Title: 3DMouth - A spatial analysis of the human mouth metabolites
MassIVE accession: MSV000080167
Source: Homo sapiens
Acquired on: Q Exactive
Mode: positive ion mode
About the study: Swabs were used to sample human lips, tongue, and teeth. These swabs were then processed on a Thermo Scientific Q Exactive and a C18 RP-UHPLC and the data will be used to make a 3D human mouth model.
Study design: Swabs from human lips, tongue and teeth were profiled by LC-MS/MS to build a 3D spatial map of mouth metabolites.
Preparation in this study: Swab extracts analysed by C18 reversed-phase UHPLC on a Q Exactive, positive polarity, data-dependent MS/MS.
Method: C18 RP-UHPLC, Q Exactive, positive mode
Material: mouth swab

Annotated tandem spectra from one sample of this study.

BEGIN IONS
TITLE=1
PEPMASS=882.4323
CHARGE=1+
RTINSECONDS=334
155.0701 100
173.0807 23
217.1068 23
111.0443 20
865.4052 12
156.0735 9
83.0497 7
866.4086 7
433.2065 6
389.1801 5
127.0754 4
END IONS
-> C40H68NO20+; most likely C40H64O20 as [M+NH4]+. No structure assigned. Estimated probability 0.92.
Peaks:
- 866.4086 = C39H64NO20+
- 865.4052 = C40H65O20+
- 433.2065 = C20H33O10+
- 389.1801 = C18H29O9+
- 127.0754 = C7H11O2+
- 111.0443 = C6H7O2+
- 83.0497 = C5H7O+

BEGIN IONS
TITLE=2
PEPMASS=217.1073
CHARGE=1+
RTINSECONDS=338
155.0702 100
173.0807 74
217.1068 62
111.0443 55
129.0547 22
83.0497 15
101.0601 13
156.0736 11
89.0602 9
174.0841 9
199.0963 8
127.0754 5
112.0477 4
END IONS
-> The ion is C10H17O5+. Estimated probability 0.99.
Peaks:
- 199.0963 = C10H15O4+
- 129.0547 = C6H9O3+
- 127.0754 = C7H11O2+
- 111.0443 = C6H7O2+
- 101.0601 = C5H9O2+
- 89.0602 = C4H9O2+
- 83.0497 = C5H7O+

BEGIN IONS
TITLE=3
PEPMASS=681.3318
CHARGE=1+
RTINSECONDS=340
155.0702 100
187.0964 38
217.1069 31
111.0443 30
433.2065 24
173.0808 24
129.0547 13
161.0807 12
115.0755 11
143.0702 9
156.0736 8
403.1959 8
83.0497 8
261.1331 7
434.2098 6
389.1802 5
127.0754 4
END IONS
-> C31H53O16+; most likely C31H52O16 as [M+H]+. No structure assigned. Class: Carboxylic acids and derivatives. Estimated probability 0.92.
Peaks:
- 433.2065 = C20H33O10+
- 403.1959 = C19H31O9+
- 389.1802 = C18H29O9+
- 261.1331 = C12H21O6+
- 187.0964 = C9H15O4+
- 161.0807 = C7H13O4+
- 143.0702 = C7H11O3+
- 129.0547 = C6H9O3+
- 127.0754 = C7H11O2+
- 115.0755 = C6H11O2+
- 111.0443 = C6H7O2+
- 83.0497 = C5H7O+

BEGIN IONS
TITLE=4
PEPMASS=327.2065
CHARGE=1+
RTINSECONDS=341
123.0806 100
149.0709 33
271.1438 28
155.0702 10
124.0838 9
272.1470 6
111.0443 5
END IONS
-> C20H27N2O2+; most likely C20H26N2O2 as [M+H]+. No structure assigned. Class: Benzene and substituted derivatives. Estimated probability 0.96.
Peaks:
- 271.1438 = C16H19N2O2+
- 149.0709 = C8H9N2O+
- 123.0806 = C8H11O+
- 111.0443 = C6H7O2+

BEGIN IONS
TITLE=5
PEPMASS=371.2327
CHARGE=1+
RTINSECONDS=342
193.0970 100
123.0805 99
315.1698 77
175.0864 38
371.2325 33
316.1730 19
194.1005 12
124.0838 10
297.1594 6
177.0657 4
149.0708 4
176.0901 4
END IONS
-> C22H31N2O3+; most likely C22H30N2O3 as [M+H]+. No structure assigned. Estimated probability 0.90.
Peaks:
- 371.2325 = precursor
- 315.1698 = C18H23N2O3+
- 297.1594 = C18H21N2O2+
- 193.0970 = C10H13N2O2+
- 177.0657 = C9H9N2O2+
- 175.0864 = C10H11N2O+
- 149.0708 = C8H9N2O+
- 123.0805 = C8H11O+

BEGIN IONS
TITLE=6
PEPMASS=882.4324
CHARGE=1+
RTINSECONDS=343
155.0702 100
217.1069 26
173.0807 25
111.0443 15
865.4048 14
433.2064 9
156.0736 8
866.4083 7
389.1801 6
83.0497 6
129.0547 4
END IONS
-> C40H68NO20+; most likely C40H64O20 as [M+NH4]+. No structure assigned. Estimated probability 0.92.
Peaks:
- 866.4083 = C39H64NO20+
- 865.4048 = C40H65O20+
- 433.2064 = C20H33O10+
- 389.1801 = C18H29O9+
- 129.0547 = C6H9O3+
- 111.0443 = C6H7O2+
- 83.0497 = C5H7O+

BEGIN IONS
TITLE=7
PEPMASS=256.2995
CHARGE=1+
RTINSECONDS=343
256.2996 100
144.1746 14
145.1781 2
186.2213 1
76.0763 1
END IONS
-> The ion is C17H38N+. Estimated probability 1.00.
Peaks:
- 256.2996 = precursor
- 186.2213 = C12H28N+
- 144.1746 = C9H22N+

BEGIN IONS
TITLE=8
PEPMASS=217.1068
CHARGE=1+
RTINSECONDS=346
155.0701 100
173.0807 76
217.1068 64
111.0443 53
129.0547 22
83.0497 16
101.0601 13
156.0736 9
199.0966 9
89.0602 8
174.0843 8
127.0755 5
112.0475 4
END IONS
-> The ion is C10H17O5+. Estimated probability 0.99.
Peaks:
- 199.0966 = C10H15O4+
- 129.0547 = C6H9O3+
- 127.0755 = C7H11O2+
- 111.0443 = C6H7O2+
- 101.0601 = C5H9O2+
- 89.0602 = C4H9O2+
- 83.0497 = C5H7O+

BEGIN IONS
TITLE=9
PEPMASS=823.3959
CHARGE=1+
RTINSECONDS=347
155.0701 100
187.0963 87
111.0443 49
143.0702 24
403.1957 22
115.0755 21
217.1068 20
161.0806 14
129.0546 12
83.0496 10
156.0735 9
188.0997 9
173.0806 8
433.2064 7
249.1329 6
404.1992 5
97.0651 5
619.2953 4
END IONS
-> No annotation.

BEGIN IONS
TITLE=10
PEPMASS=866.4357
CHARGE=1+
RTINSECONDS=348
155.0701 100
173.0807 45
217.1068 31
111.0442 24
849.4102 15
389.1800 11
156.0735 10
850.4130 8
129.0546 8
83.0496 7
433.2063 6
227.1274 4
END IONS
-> Unknown.

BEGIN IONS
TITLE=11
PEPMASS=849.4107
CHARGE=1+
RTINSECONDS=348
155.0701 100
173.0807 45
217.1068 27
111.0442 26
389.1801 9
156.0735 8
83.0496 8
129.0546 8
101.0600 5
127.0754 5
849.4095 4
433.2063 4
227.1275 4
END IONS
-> Not annotated.

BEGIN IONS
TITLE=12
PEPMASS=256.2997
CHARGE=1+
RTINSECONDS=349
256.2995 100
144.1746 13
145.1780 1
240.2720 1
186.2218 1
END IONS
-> The ion is C17H38N+. Estimated probability 1.00.
Peaks:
- 256.2995 = precursor
- 186.2218 = C12H28N+
- 144.1746 = C9H22N+

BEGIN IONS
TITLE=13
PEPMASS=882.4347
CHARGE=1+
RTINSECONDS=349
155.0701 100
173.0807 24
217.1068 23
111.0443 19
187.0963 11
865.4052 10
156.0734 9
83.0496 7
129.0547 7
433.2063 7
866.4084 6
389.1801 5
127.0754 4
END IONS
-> C40H68NO20+; most likely C40H64O20 as [M+NH4]+. No structure assigned. Estimated probability 0.91.
Peaks:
- 866.4084 = C39H64NO20+
- 865.4052 = C40H65O20+
- 433.2063 = C20H33O10+
- 389.1801 = C18H29O9+
- 187.0963 = C9H15O4+
- 129.0547 = C6H9O3+
- 127.0754 = C7H11O2+
- 111.0443 = C6H7O2+
- 83.0496 = C5H7O+

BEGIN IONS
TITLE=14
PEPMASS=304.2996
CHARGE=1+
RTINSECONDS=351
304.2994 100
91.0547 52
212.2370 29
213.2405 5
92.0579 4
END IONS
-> [M]+ of C21H38N: Benzododecinium, CCCCCCCCCCCC[N+](C)(C)Cc1ccccc1, or an isomer much like it. Estimated probability 0.97.
Possible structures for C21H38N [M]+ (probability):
- Benzododecinium, CCCCCCCCCCCC[N+](C)(C)Cc1ccccc1: 0.97
- none of these: 0.03
Peaks:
- 304.2994 = precursor
- 212.2370 = C14H30N+
- 91.0547 = C7H7+

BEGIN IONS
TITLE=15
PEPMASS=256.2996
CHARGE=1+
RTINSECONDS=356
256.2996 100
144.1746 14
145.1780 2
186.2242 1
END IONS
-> The ion is C17H38N+. Estimated probability 1.00.
Peaks:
- 256.2996 = precursor
- 144.1746 = C9H22N+

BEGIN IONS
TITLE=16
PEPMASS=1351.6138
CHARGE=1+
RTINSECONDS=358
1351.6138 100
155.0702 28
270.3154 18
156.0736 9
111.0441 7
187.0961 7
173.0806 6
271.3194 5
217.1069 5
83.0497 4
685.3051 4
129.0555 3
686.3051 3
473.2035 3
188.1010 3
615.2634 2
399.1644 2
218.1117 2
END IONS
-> No confident match or formula.

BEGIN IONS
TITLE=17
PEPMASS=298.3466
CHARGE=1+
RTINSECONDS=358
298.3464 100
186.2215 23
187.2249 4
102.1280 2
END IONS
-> The ion is C20H44N+. Estimated probability 0.97.
Peaks:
- 298.3464 = precursor
- 186.2215 = C12H28N+
- 102.1280 = C6H16N+

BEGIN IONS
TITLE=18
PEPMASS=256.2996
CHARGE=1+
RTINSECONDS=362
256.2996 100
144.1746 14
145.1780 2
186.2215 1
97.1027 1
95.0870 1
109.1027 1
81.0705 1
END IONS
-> The ion is C17H38N+. Estimated probability 1.00.
Peaks:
- 256.2996 = precursor
- 186.2215 = C12H28N+
- 144.1746 = C9H22N+
- 97.1027 = C7H13+

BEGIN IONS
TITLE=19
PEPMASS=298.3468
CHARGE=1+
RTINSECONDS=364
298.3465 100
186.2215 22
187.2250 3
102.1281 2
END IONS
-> The ion is C20H44N+. Class: Organonitrogen compounds. Estimated probability 0.97.
Peaks:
- 298.3465 = precursor
- 186.2215 = C12H28N+
- 102.1281 = C6H16N+

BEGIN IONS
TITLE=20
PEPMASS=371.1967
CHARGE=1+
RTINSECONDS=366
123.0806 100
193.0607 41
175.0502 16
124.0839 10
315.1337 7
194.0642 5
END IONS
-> C21H27N2O4+; most likely C21H26N2O4 as [M+H]+. No structure assigned. Class: Benzene and substituted derivatives. Estimated probability 0.92.
Peaks:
- 315.1337 = C17H19N2O4+
- 193.0607 = C9H9N2O3+
- 175.0502 = C9H7N2O2+
- 123.0806 = C8H11O+

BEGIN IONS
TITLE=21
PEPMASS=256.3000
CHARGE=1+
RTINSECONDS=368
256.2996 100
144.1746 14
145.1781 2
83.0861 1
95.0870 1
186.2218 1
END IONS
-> The ion is C17H38N+. Estimated probability 1.00.
Peaks:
- 256.2996 = precursor
- 186.2218 = C12H28N+
- 144.1746 = C9H22N+
- 83.0861 = C6H11+

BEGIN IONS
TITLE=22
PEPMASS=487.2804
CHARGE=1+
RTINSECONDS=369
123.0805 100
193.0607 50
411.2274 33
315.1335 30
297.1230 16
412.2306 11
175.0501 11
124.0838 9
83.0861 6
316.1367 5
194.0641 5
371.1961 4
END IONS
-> No annotation.

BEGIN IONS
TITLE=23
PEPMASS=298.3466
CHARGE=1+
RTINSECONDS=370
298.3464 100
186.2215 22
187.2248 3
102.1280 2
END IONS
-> The ion is C20H44N+. Estimated probability 0.97.
Peaks:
- 298.3464 = precursor
- 186.2215 = C12H28N+
- 102.1280 = C6H16N+

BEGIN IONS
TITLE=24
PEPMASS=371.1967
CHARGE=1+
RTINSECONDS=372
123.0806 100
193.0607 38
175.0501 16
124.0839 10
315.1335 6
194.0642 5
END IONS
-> C21H27N2O4+; most likely C21H26N2O4 as [M+H]+. No structure assigned. Estimated probability 0.92.
Peaks:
- 315.1335 = C17H19N2O4+
- 193.0607 = C9H9N2O3+
- 175.0501 = C9H7N2O2+
- 123.0806 = C8H11O+

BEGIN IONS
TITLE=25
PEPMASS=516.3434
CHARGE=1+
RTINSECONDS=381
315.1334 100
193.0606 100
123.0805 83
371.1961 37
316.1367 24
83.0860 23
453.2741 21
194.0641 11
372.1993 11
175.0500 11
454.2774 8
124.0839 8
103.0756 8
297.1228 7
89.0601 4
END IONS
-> Unknown.

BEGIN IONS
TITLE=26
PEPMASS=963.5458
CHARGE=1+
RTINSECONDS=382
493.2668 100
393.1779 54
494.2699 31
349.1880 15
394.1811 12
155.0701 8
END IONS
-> No annotation.

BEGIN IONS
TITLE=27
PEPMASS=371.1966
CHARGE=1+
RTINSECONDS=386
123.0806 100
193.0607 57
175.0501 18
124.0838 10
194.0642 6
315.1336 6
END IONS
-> C21H27N2O4+; most likely C21H26N2O4 as [M+H]+. No structure assigned. Class: Benzene and substituted derivatives. Estimated probability 0.92.
Peaks:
- 315.1336 = C17H19N2O4+
- 193.0607 = C9H9N2O3+
- 175.0501 = C9H7N2O2+
- 123.0806 = C8H11O+

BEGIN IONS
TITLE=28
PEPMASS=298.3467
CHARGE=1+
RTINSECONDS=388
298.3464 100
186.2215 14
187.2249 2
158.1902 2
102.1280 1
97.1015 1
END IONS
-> The ion is C20H44N+. Estimated probability 0.97.
Peaks:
- 298.3464 = precursor
- 186.2215 = C12H28N+
- 158.1902 = C10H24N+
- 102.1280 = C6H16N+
- 97.1015 = C7H13+

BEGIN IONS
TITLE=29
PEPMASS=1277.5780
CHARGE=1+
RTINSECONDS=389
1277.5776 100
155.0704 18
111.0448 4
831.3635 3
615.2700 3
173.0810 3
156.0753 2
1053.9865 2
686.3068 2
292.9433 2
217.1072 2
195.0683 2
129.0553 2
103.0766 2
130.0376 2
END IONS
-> Unassigned.
